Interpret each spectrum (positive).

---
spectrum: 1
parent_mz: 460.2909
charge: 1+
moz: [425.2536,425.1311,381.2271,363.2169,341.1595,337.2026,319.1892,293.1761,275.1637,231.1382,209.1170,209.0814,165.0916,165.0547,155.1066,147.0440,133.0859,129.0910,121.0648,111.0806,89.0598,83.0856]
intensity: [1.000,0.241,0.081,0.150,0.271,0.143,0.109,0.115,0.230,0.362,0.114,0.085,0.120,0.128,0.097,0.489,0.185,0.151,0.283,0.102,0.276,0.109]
Ion C23H42NO8+, likely [M+NH4]+ of C23H38O8; structure open. Likely class: Organooxygen compounds. Estimated probability 0.96. Retention 465 s.
Fragment ions: 425.2536 C23H37O7+ loss of H2O + NH3 | 381.2271 C21H33O6+ loss of C2H9NO2 | 363.2169 C21H31O5+ loss of C2H11NO3 | 231.1382 C15H19O2+ | 209.1170 C12H17O3+ | 209.0814 C11H13O4+ | 165.0916 C10H13O2+ | 165.0547 C9H9O3+ | 155.1066 C9H15O2+ | 147.0440 C9H7O2+ | 133.0859 C6H13O3+ | 129.0910 C7H13O2+ | 121.0648 C8H9O+ | 111.0806 C7H11O+ | 89.0598 C4H9O2+ | 83.0856 C6H11+

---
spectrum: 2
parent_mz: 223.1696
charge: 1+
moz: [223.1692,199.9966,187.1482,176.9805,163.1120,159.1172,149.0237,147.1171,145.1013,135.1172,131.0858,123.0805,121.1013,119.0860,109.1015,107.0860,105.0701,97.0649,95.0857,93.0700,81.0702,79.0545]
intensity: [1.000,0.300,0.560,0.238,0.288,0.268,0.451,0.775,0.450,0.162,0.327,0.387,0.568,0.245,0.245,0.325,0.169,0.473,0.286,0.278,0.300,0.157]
Composition C14H23O2+; not identified further. Estimated probability 1.00. Retention 548 s.
Fragment ions: 223.1692 precursor | 187.1482 C14H19+ loss of 2 H2O | 163.1120 C11H15O+ loss of C3H8O | 159.1172 C12H15+ loss of C2H8O2 | 147.1171 C11H15+ loss of C3H8O2 | 145.1013 C11H13+ loss of C3H10O2 | 135.1172 C10H15+ loss of C4H8O2 | 121.1013 C9H13+ | 119.0860 C9H11+ | 109.1015 C8H13+ | 107.0860 C8H11+ | 105.0701 C8H9+ | 97.0649 C6H9O+ | 95.0857 C7H11+ | 93.0700 C7H9+ | 81.0702 C6H9+ | 79.0545 C6H7+

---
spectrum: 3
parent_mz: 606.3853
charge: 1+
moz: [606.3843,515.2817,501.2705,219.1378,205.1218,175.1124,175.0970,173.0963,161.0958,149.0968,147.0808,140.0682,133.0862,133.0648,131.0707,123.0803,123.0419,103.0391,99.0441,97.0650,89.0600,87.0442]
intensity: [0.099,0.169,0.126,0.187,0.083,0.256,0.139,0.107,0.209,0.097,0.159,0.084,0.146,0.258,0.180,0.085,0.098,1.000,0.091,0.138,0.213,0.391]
Ion C30H56NO11+, likely [M+NH4]+ of C30H52O11; structure open. Likely class: Benzene and substituted derivatives. Estimated probability 0.97. Retention 545 s.
Fragment ions: 606.3843 precursor | 219.1378 C14H19O2+ | 205.1218 C13H17O2+ | 175.1124 C12H15O+ | 175.0970 C8H15O4+ | 173.0963 C12H13O+ | 161.0958 C11H13O+ | 149.0968 C10H13O+ | 147.0808 C10H11O+ | 133.0862 C6H13O3+ | 133.0648 C9H9O+ | 131.0707 C6H11O3+ | 103.0391 C4H7O3+ | 99.0441 C5H7O2+ | 97.0650 C6H9O+ | 89.0600 C4H9O2+ | 87.0442 C4H7O2+

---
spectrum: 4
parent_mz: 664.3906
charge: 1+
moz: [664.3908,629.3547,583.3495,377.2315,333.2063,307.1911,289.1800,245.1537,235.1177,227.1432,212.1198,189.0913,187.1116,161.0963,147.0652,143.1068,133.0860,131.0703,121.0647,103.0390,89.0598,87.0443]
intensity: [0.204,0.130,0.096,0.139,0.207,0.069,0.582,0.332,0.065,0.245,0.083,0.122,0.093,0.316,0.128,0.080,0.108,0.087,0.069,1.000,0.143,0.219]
Ion C32H58NO13+, likely [M+NH4]+ of C32H54O13; structure open. Estimated probability 0.95. Retention 509 s.
Fragment ions: 664.3908 precursor | 629.3547 C32H53O12+ loss of H2O + NH3 | 583.3495 C31H51O10+ loss of CH7NO3 | 333.2063 C20H29O4+ | 307.1911 C18H27O4+ | 289.1800 C18H25O3+ | 245.1537 C16H21O2+ | 235.1177 C10H19O6+ | 227.1432 C16H19O+ | 189.0913 C12H13O2+ | 187.1116 C13H15O+ | 161.0963 C11H13O+ | 147.0652 C6H11O4+ | 143.1068 C8H15O2+ | 133.0860 C6H13O3+ | 131.0703 C6H11O3+ | 121.0647 C8H9O+ | 103.0390 C4H7O3+ | 89.0598 C4H9O2+ | 87.0443 C4H7O2+

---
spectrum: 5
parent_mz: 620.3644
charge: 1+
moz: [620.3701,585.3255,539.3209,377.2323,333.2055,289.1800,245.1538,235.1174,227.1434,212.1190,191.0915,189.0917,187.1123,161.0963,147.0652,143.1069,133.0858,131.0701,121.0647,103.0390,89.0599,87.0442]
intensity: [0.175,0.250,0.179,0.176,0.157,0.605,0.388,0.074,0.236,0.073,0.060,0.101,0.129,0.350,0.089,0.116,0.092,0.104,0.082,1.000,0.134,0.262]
Ion C30H54NO12+, likely [M+NH4]+ of C30H50O12; structure open. Likely class: Benzene and substituted derivatives. Estimated probability 0.95. Retention 508 s.
Fragment ions: 620.3701 precursor | 539.3209 C29H47O9+ loss of CH7NO3 | 333.2055 C20H29O4+ | 289.1800 C18H25O3+ | 245.1538 C16H21O2+ | 235.1174 C10H19O6+ | 227.1434 C16H19O+ | 191.0915 C8H15O5+ | 189.0917 C12H13O2+ | 187.1123 C13H15O+ | 161.0963 C11H13O+ | 147.0652 C6H11O4+ | 143.1069 C8H15O2+ | 133.0858 C6H13O3+ | 131.0701 C6H11O3+ | 121.0647 C8H9O+ | 103.0390 C4H7O3+ | 89.0599 C4H9O2+ | 87.0442 C4H7O2+

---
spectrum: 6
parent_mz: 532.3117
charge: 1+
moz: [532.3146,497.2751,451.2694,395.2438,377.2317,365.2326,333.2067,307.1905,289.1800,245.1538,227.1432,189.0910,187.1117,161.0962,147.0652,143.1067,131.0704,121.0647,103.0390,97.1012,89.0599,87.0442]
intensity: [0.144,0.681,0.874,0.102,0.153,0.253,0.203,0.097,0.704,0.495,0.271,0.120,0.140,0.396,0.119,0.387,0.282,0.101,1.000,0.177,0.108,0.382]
Ion C26H46NO10+, likely [M+NH4]+ of C26H42O10; structure open. Estimated probability 0.94. Retention 503 s.
Fragment ions: 532.3146 precursor | 497.2751 C26H41O9+ loss of H2O + NH3 | 451.2694 C25H39O7+ loss of CH7NO3 | 395.2438 C22H35O6+ | 365.2326 C21H33O5+ | 307.1905 C18H27O4+ | 289.1800 C18H25O3+ | 245.1538 C16H21O2+ | 227.1432 C16H19O+ | 189.0910 C12H13O2+ | 187.1117 C13H15O+ | 161.0962 C11H13O+ | 147.0652 C6H11O4+ | 143.1067 C8H15O2+ | 131.0704 C6H11O3+ | 121.0647 C8H9O+ | 103.0390 C4H7O3+ | 97.1012 C7H13+ | 89.0599 C4H9O2+ | 87.0442 C4H7O2+

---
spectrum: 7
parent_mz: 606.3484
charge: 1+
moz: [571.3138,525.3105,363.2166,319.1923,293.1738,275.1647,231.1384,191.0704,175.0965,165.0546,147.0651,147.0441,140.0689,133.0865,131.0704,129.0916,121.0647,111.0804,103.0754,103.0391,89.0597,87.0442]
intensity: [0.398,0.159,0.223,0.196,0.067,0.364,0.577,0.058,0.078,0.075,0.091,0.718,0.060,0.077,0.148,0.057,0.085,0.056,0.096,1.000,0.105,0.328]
Ion C29H52NO12+, likely [M+NH4]+ of C29H48O12; structure open. Estimated probability 0.94. Retention 483 s.
Fragment ions: 275.1647 C17H23O3+ | 231.1384 C15H19O2+ | 191.0704 C11H11O3+ | 175.0965 C8H15O4+ | 165.0546 C9H9O3+ | 147.0651 C6H11O4+ | 147.0441 C9H7O2+ | 133.0865 C6H13O3+ | 131.0704 C6H11O3+ | 129.0916 C7H13O2+ | 121.0647 C8H9O+ | 111.0804 C7H11O+ | 103.0754 C5H11O2+ | 103.0391 C4H7O3+ | 89.0597 C4H9O2+ | 87.0442 C4H7O2+

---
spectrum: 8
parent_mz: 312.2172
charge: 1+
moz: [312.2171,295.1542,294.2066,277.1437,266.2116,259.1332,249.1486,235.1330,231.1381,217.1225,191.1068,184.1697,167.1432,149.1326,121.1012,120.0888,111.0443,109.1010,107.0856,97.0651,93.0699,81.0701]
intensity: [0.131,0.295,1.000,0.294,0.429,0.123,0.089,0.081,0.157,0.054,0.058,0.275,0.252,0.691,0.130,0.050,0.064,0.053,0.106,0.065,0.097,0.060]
Composition C17H30NO4+; not identified further. Estimated probability 1.00. Retention 415 s.
Fragment ions: 312.2171 precursor | 294.2066 C17H28NO3+ loss of H2O | 266.2116 C16H28NO2+ loss of CH2O2 | 249.1486 C15H21O3+ loss of C2H9NO | 235.1330 C14H19O3+ loss of C3H11NO | 231.1381 C15H19O2+ loss of C2H11NO2 | 217.1225 C14H17O2+ loss of C3H13NO2 | 184.1697 C11H22NO+ | 167.1432 C11H19O+ | 149.1326 C11H17+ | 121.1012 C9H13+ | 111.0443 C6H7O2+ | 109.1010 C8H13+ | 107.0856 C8H11+ | 97.0651 C6H9O+ | 93.0699 C7H9+ | 81.0701 C6H9+

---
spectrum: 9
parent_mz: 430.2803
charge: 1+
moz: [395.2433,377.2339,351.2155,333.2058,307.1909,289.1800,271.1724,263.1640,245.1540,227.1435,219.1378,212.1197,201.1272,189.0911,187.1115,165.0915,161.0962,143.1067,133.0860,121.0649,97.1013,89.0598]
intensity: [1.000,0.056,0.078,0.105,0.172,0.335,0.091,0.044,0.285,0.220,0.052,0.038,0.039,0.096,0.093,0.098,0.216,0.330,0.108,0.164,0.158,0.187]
Ion C22H40NO7+, likely [M+NH4]+ of C22H36O7; structure open. Estimated probability 0.90. Retention 487 s.
Fragment ions: 395.2433 C22H35O6+ loss of H2O + NH3 | 333.2058 C20H29O4+ loss of C2H11NO3 | 227.1435 C16H19O+ | 219.1378 C14H19O2+ | 189.0911 C12H13O2+ | 187.1115 C13H15O+ | 165.0915 C10H13O2+ | 161.0962 C11H13O+ | 143.1067 C8H15O2+ | 133.0860 C6H13O3+ | 121.0649 C8H9O+ | 97.1013 C7H13+ | 89.0598 C4H9O2+

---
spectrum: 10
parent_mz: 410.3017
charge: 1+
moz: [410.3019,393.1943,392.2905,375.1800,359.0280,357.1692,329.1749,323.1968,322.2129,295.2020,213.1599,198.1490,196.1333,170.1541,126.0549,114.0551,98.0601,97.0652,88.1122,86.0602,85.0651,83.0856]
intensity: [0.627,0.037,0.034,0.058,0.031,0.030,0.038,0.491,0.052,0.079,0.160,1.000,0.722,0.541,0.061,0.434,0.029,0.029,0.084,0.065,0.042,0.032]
Ion C22H40N3O4+, likely [M+H]+ of C22H39N3O4; structure open. Estimated probability 0.85. Retention 445 s.
Fragment ions: 410.3019 precursor | 323.1968 C17H27N2O4+ loss of C5H13N | 322.2129 C17H28N3O3+ loss of C5H12O | 295.2020 C16H27N2O3+ | 213.1599 C11H21N2O2+ | 198.1490 C11H20NO2+ | 196.1333 C11H18NO2+ | 170.1541 C10H20NO+ | 126.0549 C6H8NO2+ | 114.0551 C5H8NO2+ | 88.1122 C5H14N+ | 86.0602 C4H8NO+ | 85.0651 C5H9O+

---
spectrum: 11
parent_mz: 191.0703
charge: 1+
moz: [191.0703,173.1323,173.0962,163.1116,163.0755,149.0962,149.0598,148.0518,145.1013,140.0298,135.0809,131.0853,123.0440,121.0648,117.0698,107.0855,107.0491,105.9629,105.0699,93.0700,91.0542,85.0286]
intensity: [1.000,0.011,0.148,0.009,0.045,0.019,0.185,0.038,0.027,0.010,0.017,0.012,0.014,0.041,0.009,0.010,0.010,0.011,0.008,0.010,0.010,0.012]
Composition C11H11O3+; not identified further. Estimated probability 1.00. Retention 443 s.
Fragment ions: 191.0703 precursor | 163.0755 C10H11O2+ loss of CO | 149.0598 C9H9O2+ loss of C2H2O | 148.0518 C9H8O2+• | 135.0809 C9H11O+ loss of C2O2 | 123.0440 C7H7O2+ loss of C4H4O | 121.0648 C8H9O+ loss of C3H2O2 | 117.0698 C9H9+ loss of C2H2O3 | 107.0855 C8H11+ loss of C3O3 | 107.0491 C7H7O+ loss of C4H4O2 | 105.0699 C8H9+ loss of C3H2O3 | 93.0700 C7H9+ loss of C4H2O3 | 91.0542 C7H7+ | 85.0286 C4H5O2+

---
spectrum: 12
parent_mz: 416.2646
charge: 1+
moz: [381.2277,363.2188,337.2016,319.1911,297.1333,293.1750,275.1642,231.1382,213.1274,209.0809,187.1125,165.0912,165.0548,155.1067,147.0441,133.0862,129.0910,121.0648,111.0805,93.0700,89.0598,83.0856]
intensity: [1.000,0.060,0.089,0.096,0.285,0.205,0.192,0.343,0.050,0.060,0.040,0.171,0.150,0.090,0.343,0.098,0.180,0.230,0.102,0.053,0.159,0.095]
Ion C21H38NO7+, likely [M+NH4]+ of C21H34O7; structure open. Estimated probability 0.97. Retention 459 s.
Fragment ions: 381.2277 C21H33O6+ loss of H2O + NH3 | 337.2016 C19H29O5+ loss of C2H9NO2 | 319.1911 C19H27O4+ loss of C2H11NO3 | 213.1274 C15H17O+ | 209.0809 C11H13O4+ | 187.1125 C13H15O+ | 165.0912 C10H13O2+ | 165.0548 C9H9O3+ | 155.1067 C9H15O2+ | 147.0441 C9H7O2+ | 133.0862 C6H13O3+ | 129.0910 C7H13O2+ | 121.0648 C8H9O+ | 111.0805 C7H11O+ | 93.0700 C7H9+ | 89.0598 C4H9O2+ | 83.0856 C6H11+

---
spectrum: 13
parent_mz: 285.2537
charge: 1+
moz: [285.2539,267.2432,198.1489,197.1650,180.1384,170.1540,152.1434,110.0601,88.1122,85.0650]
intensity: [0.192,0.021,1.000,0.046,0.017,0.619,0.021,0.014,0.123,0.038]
Composition C16H33N2O2+; not identified further. Likely class: Fatty Acyls. Estimated probability 1.00. Retention 489 s.
Fragment ions: 285.2539 precursor | 198.1489 C11H20NO2+ loss of C5H13N | 197.1650 C11H21N2O+ loss of C5H12O | 170.1540 C10H20NO+ | 88.1122 C5H14N+

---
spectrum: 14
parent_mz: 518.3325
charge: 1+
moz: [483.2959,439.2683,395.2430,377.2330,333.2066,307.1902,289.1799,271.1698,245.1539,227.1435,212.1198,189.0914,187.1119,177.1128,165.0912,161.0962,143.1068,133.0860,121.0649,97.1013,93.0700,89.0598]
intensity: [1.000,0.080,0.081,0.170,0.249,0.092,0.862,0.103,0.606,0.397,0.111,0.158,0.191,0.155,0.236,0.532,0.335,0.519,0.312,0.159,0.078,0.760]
Ion C26H48NO9+, likely [M+NH4]+ of C26H44O9; structure open. Likely class: Benzene and substituted derivatives. Estimated probability 0.91. Retention 494 s.
Fragment ions: 483.2959 C26H43O8+ loss of H2O + NH3 | 439.2683 C24H39O7+ loss of C2H9NO2 | 271.1698 C18H23O2+ | 245.1539 C16H21O2+ | 227.1435 C16H19O+ | 212.1198 C15H16O+• | 189.0914 C12H13O2+ | 187.1119 C13H15O+ | 177.1128 C8H17O4+ | 165.0912 C10H13O2+ | 161.0962 C11H13O+ | 143.1068 C8H15O2+ | 133.0860 C6H13O3+ | 121.0649 C8H9O+ | 97.1013 C7H13+ | 93.0700 C7H9+ | 89.0598 C4H9O2+

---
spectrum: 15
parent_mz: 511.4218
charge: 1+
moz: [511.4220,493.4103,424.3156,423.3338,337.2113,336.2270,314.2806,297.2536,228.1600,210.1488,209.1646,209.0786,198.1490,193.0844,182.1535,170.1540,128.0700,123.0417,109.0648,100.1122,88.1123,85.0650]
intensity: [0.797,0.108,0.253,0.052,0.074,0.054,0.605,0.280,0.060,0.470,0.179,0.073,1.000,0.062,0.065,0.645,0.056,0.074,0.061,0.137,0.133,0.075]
Ion C28H55N4O4+, likely [M+H]+ of C28H54N4O4; structure open. Estimated probability 0.96. Retention 480 s.
Fragment ions: 511.4220 precursor | 423.3338 C23H43N4O3+ loss of C5H12O | 314.2806 C17H36N3O2+ | 297.2536 C17H33N2O2+ | 228.1600 C12H22NO3+ | 210.1488 C12H20NO2+ | 209.1646 C12H21N2O+ | 198.1490 C11H20NO2+ | 182.1535 C11H20NO+ | 170.1540 C10H20NO+ | 128.0700 C6H10NO2+ | 109.0648 C7H9O+ | 100.1122 C6H14N+ | 88.1123 C5H14N+ | 85.0650 C5H9O+
Chance of each structure for C28H54N4O4 [M+H]+: CCCCCNC(=O)CCCCC(=O)NCCCCCCNC(=O)CCCCC(=O)NCCCCC (in silico), p=0.17 | none of these, p=0.83

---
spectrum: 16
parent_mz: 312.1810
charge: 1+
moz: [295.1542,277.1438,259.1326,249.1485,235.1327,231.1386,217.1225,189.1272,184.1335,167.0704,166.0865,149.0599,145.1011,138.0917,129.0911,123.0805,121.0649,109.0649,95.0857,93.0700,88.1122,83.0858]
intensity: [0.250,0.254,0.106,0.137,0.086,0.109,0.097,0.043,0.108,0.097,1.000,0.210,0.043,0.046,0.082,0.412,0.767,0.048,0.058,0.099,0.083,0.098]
Composition C16H26NO5+; not identified further. Estimated probability 0.99. Retention 424 s.
Fragment ions: 295.1542 C16H23O5+ loss of NH3 | 277.1438 C16H21O4+ loss of H2O + NH3 | 259.1326 C16H19O3+ loss of 2 H2O + NH3 | 249.1485 C15H21O3+ loss of CH5NO2 | 235.1327 C14H19O3+ loss of C2H7NO2 | 231.1386 C15H19O2+ loss of CH7NO3 | 217.1225 C14H17O2+ loss of C2H9NO3 | 189.1272 C13H17O+ | 184.1335 C10H18NO2+ | 167.0704 C9H11O3+ | 166.0865 C9H12NO2+ | 149.0599 C9H9O2+ | 145.1011 C11H13+ | 129.0911 C7H13O2+ | 121.0649 C8H9O+ | 109.0649 C7H9O+ | 95.0857 C7H11+ | 93.0700 C7H9+ | 83.0858 C6H11+

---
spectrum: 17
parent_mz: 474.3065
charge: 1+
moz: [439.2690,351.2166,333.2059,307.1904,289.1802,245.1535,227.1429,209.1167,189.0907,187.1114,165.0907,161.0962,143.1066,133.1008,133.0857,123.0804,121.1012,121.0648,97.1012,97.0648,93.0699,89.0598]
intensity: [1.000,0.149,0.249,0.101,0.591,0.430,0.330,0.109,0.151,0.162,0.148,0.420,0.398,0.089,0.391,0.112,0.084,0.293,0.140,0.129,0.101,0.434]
Ion C24H44NO8+, likely [M+NH4]+ of C24H40O8; structure open. Estimated probability 0.93. Retention 492 s.
Fragment ions: 439.2690 C24H39O7+ loss of H2O + NH3 | 245.1535 C16H21O2+ | 227.1429 C16H19O+ | 209.1167 C12H17O3+ | 189.0907 C12H13O2+ | 187.1114 C13H15O+ | 165.0907 C10H13O2+ | 161.0962 C11H13O+ | 143.1066 C8H15O2+ | 133.1008 C10H13+ | 133.0857 C6H13O3+ | 121.1012 C9H13+ | 121.0648 C8H9O+ | 97.1012 C7H13+ | 97.0648 C6H9O+ | 93.0699 C7H9+ | 89.0598 C4H9O2+

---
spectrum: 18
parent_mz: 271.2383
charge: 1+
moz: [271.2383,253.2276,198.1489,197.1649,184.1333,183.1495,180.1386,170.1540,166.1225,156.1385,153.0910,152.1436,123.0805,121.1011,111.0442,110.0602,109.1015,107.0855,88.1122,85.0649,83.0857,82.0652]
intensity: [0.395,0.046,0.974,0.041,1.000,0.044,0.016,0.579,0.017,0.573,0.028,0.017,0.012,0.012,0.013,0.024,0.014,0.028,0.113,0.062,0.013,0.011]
Ion C15H31N2O2+, likely [M+H]+ of C15H30N2O2; structure open. Estimated probability 0.96. Retention 438 s.
Fragment ions: 271.2383 precursor | 253.2276 C15H29N2O+ loss of H2O | 198.1489 C11H20NO2+ loss of C4H11N | 197.1649 C11H21N2O+ loss of C4H10O | 184.1333 C10H18NO2+ loss of C5H13N | 183.1495 C10H19N2O+ loss of C5H12O | 170.1540 C10H20NO+ | 156.1385 C9H18NO+ | 88.1122 C5H14N+ | 85.0649 C5H9O+

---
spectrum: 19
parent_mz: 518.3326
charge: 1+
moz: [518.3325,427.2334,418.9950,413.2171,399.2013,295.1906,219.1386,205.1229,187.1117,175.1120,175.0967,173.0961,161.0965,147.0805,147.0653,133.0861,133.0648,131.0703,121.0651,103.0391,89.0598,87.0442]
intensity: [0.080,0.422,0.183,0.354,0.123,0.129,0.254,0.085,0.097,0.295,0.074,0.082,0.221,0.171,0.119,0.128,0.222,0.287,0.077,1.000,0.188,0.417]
Ion C26H48NO9+, likely [M+NH4]+ of C26H44O9; structure open. Estimated probability 0.97. Retention 542 s.
Fragment ions: 518.3325 precursor | 295.1906 C17H27O4+ | 219.1386 C14H19O2+ | 205.1229 C13H17O2+ | 187.1117 C13H15O+ | 175.1120 C12H15O+ | 175.0967 C8H15O4+ | 173.0961 C12H13O+ | 161.0965 C11H13O+ | 147.0805 C10H11O+ | 147.0653 C6H11O4+ | 133.0861 C6H13O3+ | 133.0648 C9H9O+ | 131.0703 C6H11O3+ | 121.0651 C8H9O+ | 103.0391 C4H7O3+ | 89.0598 C4H9O2+ | 87.0442 C4H7O2+

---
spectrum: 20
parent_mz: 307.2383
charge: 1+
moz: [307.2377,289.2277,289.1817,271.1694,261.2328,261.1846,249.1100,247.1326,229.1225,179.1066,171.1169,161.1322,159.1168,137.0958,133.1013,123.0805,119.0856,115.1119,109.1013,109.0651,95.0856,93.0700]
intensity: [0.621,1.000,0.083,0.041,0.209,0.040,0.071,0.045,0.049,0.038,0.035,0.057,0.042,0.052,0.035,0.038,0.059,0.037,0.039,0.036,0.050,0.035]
Composition C18H31N2O2+; not identified further. Estimated probability 1.00. Retention 543 s.
Fragment ions: 307.2377 precursor | 289.2277 C18H29N2O+ loss of H2O | 261.2328 C17H29N2+ loss of CH2O2 | 261.1846 C17H25O2+ loss of CH6N2 | 161.1322 C12H17+ | 159.1168 C12H15+ | 137.0958 C9H13O+ | 119.0856 C9H11+ | 95.0856 C7H11+

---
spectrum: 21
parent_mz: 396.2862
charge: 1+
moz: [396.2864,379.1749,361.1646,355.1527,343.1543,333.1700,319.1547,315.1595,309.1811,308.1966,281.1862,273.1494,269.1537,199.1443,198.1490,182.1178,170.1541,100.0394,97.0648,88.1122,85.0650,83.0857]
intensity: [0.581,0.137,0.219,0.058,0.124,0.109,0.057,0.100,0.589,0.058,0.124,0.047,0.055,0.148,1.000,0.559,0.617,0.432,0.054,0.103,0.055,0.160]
Ion C21H38N3O4+, likely [M+H]+ of C21H37N3O4; structure open. Estimated probability 0.70. Retention 414 s.
Fragment ions: 396.2864 precursor | 309.1811 C16H25N2O4+ loss of C5H13N | 308.1966 C16H26N3O3+ loss of C5H12O | 281.1862 C15H25N2O3+ | 199.1443 C10H19N2O2+ | 198.1490 C11H20NO2+ | 182.1178 C10H16NO2+ | 170.1541 C10H20NO+ | 100.0394 C4H6NO2+ | 97.0648 C6H9O+ | 88.1122 C5H14N+ | 85.0650 C5H9O+ | 83.0857 C6H11+

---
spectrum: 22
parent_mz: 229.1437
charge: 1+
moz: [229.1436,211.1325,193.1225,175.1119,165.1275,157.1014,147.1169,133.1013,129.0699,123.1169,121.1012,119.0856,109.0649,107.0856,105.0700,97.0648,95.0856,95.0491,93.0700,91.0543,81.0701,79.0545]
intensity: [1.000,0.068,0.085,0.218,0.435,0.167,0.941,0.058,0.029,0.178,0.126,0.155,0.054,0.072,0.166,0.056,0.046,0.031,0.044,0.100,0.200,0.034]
Level 3: C12H20O4 | [M+H]+ | FA 12:2;O2 or isomer. Retention 416 s.
Fragment ions: 229.1436 precursor | 193.1225 C12H17O2+ loss of 2 H2O | 175.1119 C12H15O+ loss of 3 H2O | 165.1275 C11H17O+ loss of CH2O2 + H2O | 157.1014 C12H13+ loss of H8O4 | 147.1169 C11H15+ loss of CH6O4 | 133.1013 C10H13+ loss of C2H8O4 | 129.0699 C10H9+ | 123.1169 C9H15+ | 121.1012 C9H13+ | 119.0856 C9H11+ | 109.0649 C7H9O+ | 107.0856 C8H11+ | 105.0700 C8H9+ | 97.0648 C6H9O+ | 95.0856 C7H11+ | 95.0491 C6H7O+ | 93.0700 C7H9+ | 91.0543 C7H7+ | 81.0701 C6H9+ | 79.0545 C6H7+

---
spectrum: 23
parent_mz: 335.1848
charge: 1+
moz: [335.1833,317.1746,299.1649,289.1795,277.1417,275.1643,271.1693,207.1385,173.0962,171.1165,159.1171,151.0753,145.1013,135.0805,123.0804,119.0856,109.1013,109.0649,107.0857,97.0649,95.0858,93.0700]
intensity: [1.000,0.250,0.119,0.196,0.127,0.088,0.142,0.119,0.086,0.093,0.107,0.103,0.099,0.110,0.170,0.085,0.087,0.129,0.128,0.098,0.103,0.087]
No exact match. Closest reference: artemisinin, CC1CCC2C(C)C(=O)OC3OC4(C)CCC1C32OO4 ([M+H-H2O]+ 265.1434), shifted by +70.0419 (+C4H6O). That gives C19H27O5+. The link is tentative. Retention 497 s.
Fragment ions: 335.1833 precursor | 317.1746 C19H25O4+ loss of H2O | 299.1649 C19H23O3+ loss of 2 H2O | 289.1795 C18H25O3+ loss of CH2O2 | 275.1643 C17H23O3+ loss of C2H4O2 | 271.1693 C18H23O2+ loss of CH2O2 + H2O | 173.0962 C12H13O+ | 159.1171 C12H15+ | 151.0753 C9H11O2+ | 145.1013 C11H13+ | 135.0805 C9H11O+ | 119.0856 C9H11+ | 109.0649 C7H9O+ | 107.0857 C8H11+ | 97.0649 C6H9O+ | 95.0858 C7H11+ | 93.0700 C7H9+

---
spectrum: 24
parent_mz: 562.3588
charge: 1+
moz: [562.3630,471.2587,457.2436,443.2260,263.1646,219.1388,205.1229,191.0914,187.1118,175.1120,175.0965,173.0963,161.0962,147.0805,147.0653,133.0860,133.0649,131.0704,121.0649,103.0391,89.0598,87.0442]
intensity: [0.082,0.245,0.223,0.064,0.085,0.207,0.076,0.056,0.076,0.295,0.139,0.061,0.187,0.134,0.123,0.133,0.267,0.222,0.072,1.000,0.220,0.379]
Ion C28H52NO10+, likely [M+NH4]+ of C28H48O10; structure open. Likely class: Benzene and substituted derivatives. Estimated probability 0.97. Retention 543 s.
Fragment ions: 562.3630 precursor | 263.1646 C16H23O3+ | 219.1388 C14H19O2+ | 205.1229 C13H17O2+ | 191.0914 C8H15O5+ | 187.1118 C13H15O+ | 175.1120 C12H15O+ | 175.0965 C8H15O4+ | 173.0963 C12H13O+ | 161.0962 C11H13O+ | 147.0805 C10H11O+ | 147.0653 C6H11O4+ | 133.0860 C6H13O3+ | 133.0649 C9H9O+ | 131.0704 C6H11O3+ | 121.0649 C8H9O+ | 103.0391 C4H7O3+ | 89.0598 C4H9O2+ | 87.0442 C4H7O2+

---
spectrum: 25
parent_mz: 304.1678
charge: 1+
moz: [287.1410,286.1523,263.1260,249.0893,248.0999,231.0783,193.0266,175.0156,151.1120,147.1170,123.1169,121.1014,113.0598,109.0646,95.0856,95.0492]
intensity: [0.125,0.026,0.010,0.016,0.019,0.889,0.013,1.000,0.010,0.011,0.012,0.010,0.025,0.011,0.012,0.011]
Ion C14H27NO4P+, likely [M+NH4]+ of C14H23O4P; structure open. Estimated probability 0.97. Retention 455 s.
Fragment ions: 287.1410 C14H24O4P+ loss of NH3 | 231.0783 C10H16O4P+ loss of C4H11N | 175.0156 C6H8O4P+
Chance of each structure for C14H23O4P [M+NH4]+: dibutyl phenyl phosphate, CCCCOP(=O)(OCCCC)Oc1ccccc1, p=0.10 | (2,4-ditert-butylphenyl) dihydrogen phosphate, CC(C)(C)c1ccc(OP(=O)(O)O)c(C(C)(C)C)c1, p=0.09 | (3,5-ditert-butylphenyl) dihydrogen phosphate, CC(C)(C)c1cc(OP(=O)(O)O)cc(C(C)(C)C)c1, p=0.05 | none of these, p=0.76

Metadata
Source given for the study: environmental samples
Acquired on: Q Exactive
Material: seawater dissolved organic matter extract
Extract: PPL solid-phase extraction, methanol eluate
Setting: dark incubation experiment
Dataset: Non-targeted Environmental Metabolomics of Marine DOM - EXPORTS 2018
